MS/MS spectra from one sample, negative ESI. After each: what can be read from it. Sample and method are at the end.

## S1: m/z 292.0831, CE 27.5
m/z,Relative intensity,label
59.0139,24,C2H3O2-
71.0139,5,C3H3O2-
72.0091,7,C2H2NO2-
72.0454,4,C3H6NO-
82.0300,78,C4H4NO-
83.0139,14,C4H3O2-
84.0456,11,C4H6NO-
89.0248,6,C3H5O3-
91.0554,6,C7H7-
94.0301,5,C5H4NO-
98.0249,24,C4H4NO2-
100.0406,13,C4H6NO2-
101.0245,6,C4H5O3-
103.0039,5,C3H3O4-
111.0328,21,C5H5NO2-•
118.0665,7,C8H8N-
127.0040,11,C5H3O4-
147.0454,41,C9H7O2-
160.1062,5,
164.0718,47,C9H10NO2-
184.0769,23,C12H10NO-
186.0924,16,C12H12NO-
202.0876,21,C12H12NO2- (C2H2O4 lost)
230.0825,21,C13H12NO3- (CH2O3 lost)
246.0772,100,C13H12NO4- (CH2O2 lost)
247.0802,5,
274.0725,40,C14H12NO5- (H2O lost)
292.0847,12,C14H14NO6- (precursor)
Ion formula C14H14NO6-; adduct and structure open.

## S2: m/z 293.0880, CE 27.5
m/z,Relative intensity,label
55.0189,2,
57.0345,2,
58.0061,1,
59.0138,100,C2H3O2-
69.0346,12,C4H5O-
71.0138,41,C3H3O2-
72.9932,1,
73.0294,3,
83.0139,4,
85.0295,11,C4H5O2-
87.0088,8,C3H3O3-
87.0452,1,
89.0245,43,C3H5O3-
95.0141,3,
101.0245,30,C4H5O3-
113.0246,39,C5H5O3-
119.0350,23,C4H7O4-
130.0271,1,
131.0352,10,C5H7O4-
133.0507,4,
143.0349,1,
149.0457,2,
161.0456,2,
179.0562,2,
203.0567,1,
275.0769,1,
293.0881,78,C11H17O9- (precursor)
C11H17O9-; most likely C11H18O9 as [M-H]-. No structure assigned.

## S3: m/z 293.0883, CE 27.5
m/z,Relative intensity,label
55.0188,2,
58.0059,3,
59.0138,100,C2H3O2-
69.0346,10,C4H5O-
71.0139,81,C3H3O2-
72.9930,2,
73.0296,12,C3H5O2-
81.0346,5,C5H5O-
83.0140,5,C4H3O2-
85.0295,10,C4H5O2-
87.0088,3,
89.0246,89,C3H5O3-
97.0296,12,C5H5O2-
99.0089,11,C4H3O3-
101.0244,14,C4H5O3-
113.0244,10,C5H5O3-
115.0399,7,C5H7O3-
120.9967,5,
125.0247,30,C6H5O3-
131.0352,5,C5H7O4-
134.0376,12,C8H6O2-•
135.0457,4,C8H7O2-
137.0249,2,
143.0349,4,C6H7O4-
149.0455,4,
178.0270,3,
233.0668,16,C9H13O7- (C2H4O2 lost)
293.0860,10,C11H17O9- (precursor)
Ion formula C11H17O9-; adduct and structure open.

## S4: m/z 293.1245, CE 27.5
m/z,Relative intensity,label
59.0139,70,C2H3O2-
61.9882,1,
69.0346,2,
71.0139,31,C3H3O2-
73.0293,2,
83.0140,2,
85.0295,7,C4H5O2-
85.0660,18,C5H9O-
87.0089,2,
89.0246,26,C3H5O3-
95.0140,1,
100.0043,2,
101.0246,19,C4H5O3-
113.0246,14,C5H5O3-
113.0612,5,C6H9O2-
115.0766,2,
119.0353,13,C4H7O4-
127.0763,2,
131.0351,3,
131.0716,66,C6H11O3-
132.0749,2,
133.0294,2,
148.0633,2,
161.0458,1,
173.0818,2,
179.0558,1,
219.0305,1,
293.1242,100,C12H21O8- (precursor)
C12H21O8-; most likely C12H22O8 as [M-H]-. No structure assigned.

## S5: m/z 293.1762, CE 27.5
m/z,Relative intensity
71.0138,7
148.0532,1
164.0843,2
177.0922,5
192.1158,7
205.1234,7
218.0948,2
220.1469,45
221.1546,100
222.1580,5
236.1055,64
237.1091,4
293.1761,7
No annotation.

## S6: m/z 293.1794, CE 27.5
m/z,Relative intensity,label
59.0139,3,C2H3O2-
71.0140,3,C3H3O2-
79.9575,3,
89.0245,1,
96.9602,100,HO4S-
136.0893,1,
177.0922,1,
192.1163,1,
193.1600,2,
220.1471,6,
221.1548,12,C14H21O2- (H8O2S lost)
236.1058,9,
249.1885,1,
293.1795,74,C14H29O4S- (precursor)
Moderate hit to Myristyl sulfate, CCCCCCCCCCCCCCOS(=O)(=O)O; C14H30O4S as [M-H]-. The formula is firmer than the structure. The spectrum does not place double bonds or branches. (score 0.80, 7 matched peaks).

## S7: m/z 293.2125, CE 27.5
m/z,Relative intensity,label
59.0137,6,C2H3O2-
60.0084,2,
60.0207,2,
70.9025,2,
102.8819,2,
121.1025,54,C9H13-
121.9707,2,
171.1028,93,C9H15O3-
177.1664,4,
183.1390,4,
185.1183,5,C10H17O3-
221.1558,2,
231.2118,5,C17H27- (CH2O3 lost)
275.2017,100,C18H27O2- (H2O lost)
276.2044,5,
293.2126,74,C18H29O3- (precursor)
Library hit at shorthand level: FA 18:3;O | C18H30O3 | [M-H]-. The places of the oxygens and of any double bond are not determined. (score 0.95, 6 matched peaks).

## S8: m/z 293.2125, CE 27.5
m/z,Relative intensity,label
59.0138,1,C2H3O2-
95.0626,1,
121.1026,1,
151.1644,1,
171.1029,2,
179.1077,1,
179.1444,2,C12H19O-
195.1392,16,C12H19O2- (C6H10O lost)
196.1465,3,
203.0782,1,
205.1232,1,
205.1595,1,
223.1341,13,C13H19O3- (C5H10 lost)
224.1416,2,
256.1313,4,
275.2017,12,C18H27O2- (H2O lost)
293.2125,100,C18H29O3- (precursor)
Lipid FA 18:3;O (C18H30O3, [M-H]-), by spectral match. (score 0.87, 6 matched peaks).

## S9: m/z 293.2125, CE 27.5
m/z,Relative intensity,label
57.0344,2,
70.0115,1,
70.0148,1,
97.0660,2,
123.0819,1,
125.0974,5,C8H13O-
141.1286,1,C9H17O-
149.0971,2,C10H13O-
167.1444,1,
185.1184,11,C10H17O3-
197.1189,3,C11H17O3- (C7H12 lost)
197.1340,1,
211.1337,1,
221.1544,1,C14H21O2- (C4H8O lost)
247.1329,1,
249.2226,1,C17H29O- (CO2 lost)
275.2039,1,
293.2125,100,C18H29O3- (precursor)
Level 3: C18H30O3 | [M-H]- | FA 18:3;O or isomer. Only the carbons, unsaturation and extra oxygens of the chain are known. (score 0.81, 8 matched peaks).

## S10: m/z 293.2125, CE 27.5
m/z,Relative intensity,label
57.0345,4,
59.0138,2,C2H3O2-
73.8775,1,
97.0659,1,
113.0973,17,
121.1024,9,C9H13-
125.0975,1,
139.1127,2,
167.1077,2,
171.1028,15,C9H15O3-
172.1065,1,
179.1085,2,
183.1036,1,
185.1185,2,C10H17O3-
195.1386,3,
221.1554,2,
231.2122,2,C17H27- (CH2O3 lost)
235.1706,1,
238.0602,1,
249.2231,2,
267.7090,1,
275.2017,20,C18H27O2- (H2O lost)
275.9703,1,
276.2053,2,
293.2125,100,C18H29O3- (precursor)
[M-H]- of C18H30O3. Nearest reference: FA 18:3;O; the fit is partial. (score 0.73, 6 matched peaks).

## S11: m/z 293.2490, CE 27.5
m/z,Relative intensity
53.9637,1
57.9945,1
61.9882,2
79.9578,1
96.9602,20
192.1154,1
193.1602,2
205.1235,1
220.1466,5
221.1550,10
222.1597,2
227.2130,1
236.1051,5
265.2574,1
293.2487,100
Unknown.

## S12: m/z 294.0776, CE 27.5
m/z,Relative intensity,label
118.0300,23,C7H4NO-
119.0333,1,
133.0297,11,C8H5O2-
146.0249,100,
147.0284,3,
223.0639,6,
234.0562,12,C15H8NO2- (C2H4O2 lost)
251.0589,7,
262.0507,4,
266.0824,2,
294.0774,35,C17H12NO4- (precursor)
Ion formula C17H12NO4-; adduct and structure open.

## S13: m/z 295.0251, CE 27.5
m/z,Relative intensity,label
167.0503,2,
179.0507,1,C13H7O-
183.0447,1,
195.0453,4,C13H7O2- (C3O4 lost)
202.0696,1,
207.0451,1,
211.0403,2,C13H7O3- (C3O3 lost)
213.0558,1,
222.0326,2,
223.0402,7,
226.0284,1,
227.0351,1,
239.0350,4,
250.0258,2,
251.0340,2,
266.0221,2,
267.0301,2,
295.0250,100,C16H7O6- (precursor)
C16H7O6-; most likely C16H8O6 as [M-H]-. No structure assigned.
Chance of each structure for C16H8O6 [M-H]-: Medicagol, O=c1oc2cc(O)ccc2c2oc3cc4c(cc3c12)OCO4 (0.20); 1,7-dihydroxychromeno[3,4-c]chromene-3,6-dione, O=c1cc(O)c2c(c1)oc(=O)c1c(O)oc3ccccc3c12 (0.16); O=c1oc2cc(O)ccc2c2c(=O)oc3cc(O)ccc3c12 (in silico) (0.08); 9,11-dihydroxychromeno[3,4-b]chromene-6,12-dione, O=c1oc2ccccc2c2c(=O)c3c(O)cc(O)cc3oc12 (0.04); O=c1oc2cc(O)ccc2c2c1c(=O)oc1ccc(O)cc12 (in silico) (0.03); other (0.49)

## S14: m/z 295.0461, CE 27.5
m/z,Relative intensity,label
59.0138,20,C2H3O2-
61.0180,1,
71.0139,4,C3H3O2-
72.9931,3,C2HO3-
83.0502,5,
85.0296,1,
87.0088,12,C3H3O3-
89.0245,3,C3H5O3-
101.0247,2,
103.0039,4,C3H3O4-
112.9883,6,C4HO4-
113.0244,1,
119.0504,65,C8H7O-
120.0542,2,
149.0093,27,C4H5O6-
163.0402,100,C9H7O3-
164.0438,3,
203.1081,2,
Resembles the [M-H]- spectrum of caftaric acid (O=C(C=Cc1ccc(O)c(O)c1)OC(C(=O)O)C(O)C(=O)O, m/z 311.0409); the precursor differs by -O. Likely C13H12O8, observed as [M-H]-. Probably one oxygen fewer (a deoxy form); the site is not known. The link is tentative. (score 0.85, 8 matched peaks).

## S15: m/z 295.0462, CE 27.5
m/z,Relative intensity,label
59.0139,10,C2H3O2-
69.0343,1,
71.0141,2,C3H3O2-
72.9931,3,C2HO3-
83.0504,27,
87.0090,11,C3H3O3-
103.0039,4,C3H3O4-
112.9879,6,C4HO4-
115.0036,2,
119.0504,64,C8H7O-
120.0542,1,
121.0663,1,
122.0374,3,
133.0147,4,C4H5O5-
133.0294,1,C8H5O2-
136.0529,1,
137.0608,3,
149.0093,26,C4H5O6-
161.0974,2,
163.0403,100,C9H7O3-
164.0443,2,
173.0623,1,
185.0968,2,
188.0849,5,
203.1077,17,
221.1188,2,
233.1179,1,
295.0483,2,C13H11O8- (precursor)
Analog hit: caftaric acid | O=C(C=Cc1ccc(O)c(O)c1)OC(C(=O)O)C(O)C(=O)O | [M-H]- | delta -15.9949 | -O. So [M-H]- of C13H12O8. Treat the relationship as a lead only. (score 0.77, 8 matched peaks).

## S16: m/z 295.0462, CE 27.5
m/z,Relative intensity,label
59.0139,12,C2H3O2-
71.0139,2,
72.9931,1,
83.0502,2,
87.0088,10,C3H3O3-
89.0247,1,
101.0247,1,
103.0037,4,
112.9883,7,C4HO4-
119.0504,67,C8H7O-
120.0539,2,
149.0093,13,C4H5O6-
163.0403,100,C9H7O3-
164.0436,4,
203.1078,1,
295.0468,1,C13H11O8- (precursor)
C13H11O8-; most likely C13H12O8 as [M-H]-. No structure assigned.
Chance of each structure for C13H12O8 [M-H]-: Coutaric acid, O=C(C=Cc1ccc(O)cc1)OC(C(=O)O)C(O)C(=O)O (0.46); O=C(C=Cc1ccc(O)cc1)OC(=O)C(O)C(O)C(=O)O (0.05); other (0.49)

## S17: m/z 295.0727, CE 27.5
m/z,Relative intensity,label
59.0137,1,
119.0505,1,
163.0399,1,
205.0538,3,
208.0410,1,
222.0556,1,
224.0718,1,
233.0491,2,
234.0562,58,C15H8NO2- (CH3NO2 lost)
235.0598,3,
251.0585,1,
252.0669,15,C15H10NO3- (HNCO lost)
253.0700,1,
277.0620,35,C16H9N2O3- (H2O lost)
278.0650,2,
295.0726,100,C16H11N2O4- (precursor)
Ion formula probably C16H11N2O4-.

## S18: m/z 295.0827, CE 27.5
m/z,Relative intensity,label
59.0138,8,C2H3O2-
81.0347,3,
93.0344,3,
95.0142,4,C5H3O2-
109.0296,6,C6H5O2-
115.0402,3,
120.9934,3,
121.0297,5,C7H5O2-
122.0011,5,
123.0094,3,
123.0454,3,
137.0246,42,C7H5O3-
149.0249,3,
149.0613,4,C9H9O2-
153.0557,4,C8H9O3-
155.0352,10,C7H7O4-
163.0405,4,C9H7O3-
181.0145,38,C8H5O5-
197.0458,8,C9H9O5- (C5H6O2 lost)
221.0457,3,
235.0976,4,
236.0693,3,
237.0409,5,C11H9O6- (C3H6O lost)
253.1085,13,
265.0355,77,C12H9O7- (C2H6 lost)
280.0591,92,C13H12O7-•
281.0628,5,
295.0826,100,C14H15O7- (precursor)
C14H15O7-; most likely C14H16O7 as [M-H]-. No structure assigned.

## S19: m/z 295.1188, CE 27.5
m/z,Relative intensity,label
68.9983,7,C3HO2-
80.0268,2,
81.0347,1,
122.0380,2,
149.0246,2,
149.0973,10,C10H13O-
150.0324,20,C8H6O3-•
151.0391,1,
163.0767,1,
175.0764,2,
182.0224,3,
191.1081,2,
204.0792,5,
219.1027,100,C13H15O3- (C2H4O3 lost)
220.1059,5,
263.0925,10,C14H15O5- (CH4O lost)
295.1190,1,C15H19O6- (precursor)
Ion formula C15H19O6-; adduct and structure open.

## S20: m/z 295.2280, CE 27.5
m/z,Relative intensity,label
57.0345,1,
59.0139,1,C2H3O2-
115.0622,1,
117.1268,1,
125.0974,1,C8H13O-
127.1126,1,
141.1286,1,
171.1028,39,C9H15O3-
172.1063,1,
183.1027,1,
195.1383,1,
277.2175,49,C18H29O2- (H2O lost)
278.2206,4,
295.2280,100,C18H31O3- (precursor)
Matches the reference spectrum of FA 18:2;O: C18H32O3, ion [M-H]-. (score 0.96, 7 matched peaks).

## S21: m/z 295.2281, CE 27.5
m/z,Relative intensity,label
57.0344,1,
59.0137,2,C2H3O2-
71.0827,1,
99.0816,2,C6H11O-
116.0667,1,
125.0972,2,C8H13O-
127.1123,2,
141.1294,1,
150.0592,1,
155.1080,1,
171.1028,58,C9H15O3-
172.1063,2,
183.1026,3,
195.1385,2,
277.2176,75,C18H29O2- (H2O lost)
278.2217,4,
295.2281,100,C18H31O3- (precursor)
FA 18:2;O, C18H32O3, [M-H]- (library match). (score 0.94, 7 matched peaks).

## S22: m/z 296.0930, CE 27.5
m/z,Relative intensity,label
118.0301,6,C7H4NO-
121.0298,16,C7H5O2-
131.0380,4,
132.0457,21,C8H6NO-
133.0298,17,C8H5O2-
202.0510,19,C11H8NO3- (C6H6O lost)
208.0761,2,
218.0613,47,C15H8NO- (C2H6O3 lost)
236.0719,100,C15H10NO2- (C2H4O2 lost)
237.0745,8,
262.0517,4,
264.0667,67,C16H10NO3- (CH4O lost)
265.0691,4,
278.0820,5,C17H12NO3- (H2O lost)
296.0914,3,C17H14NO4- (precursor)
Ion formula C17H14NO4-; adduct and structure open.

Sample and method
Species named by the depositors: Clematis chinensis
MS platform: Q Exactive
Title: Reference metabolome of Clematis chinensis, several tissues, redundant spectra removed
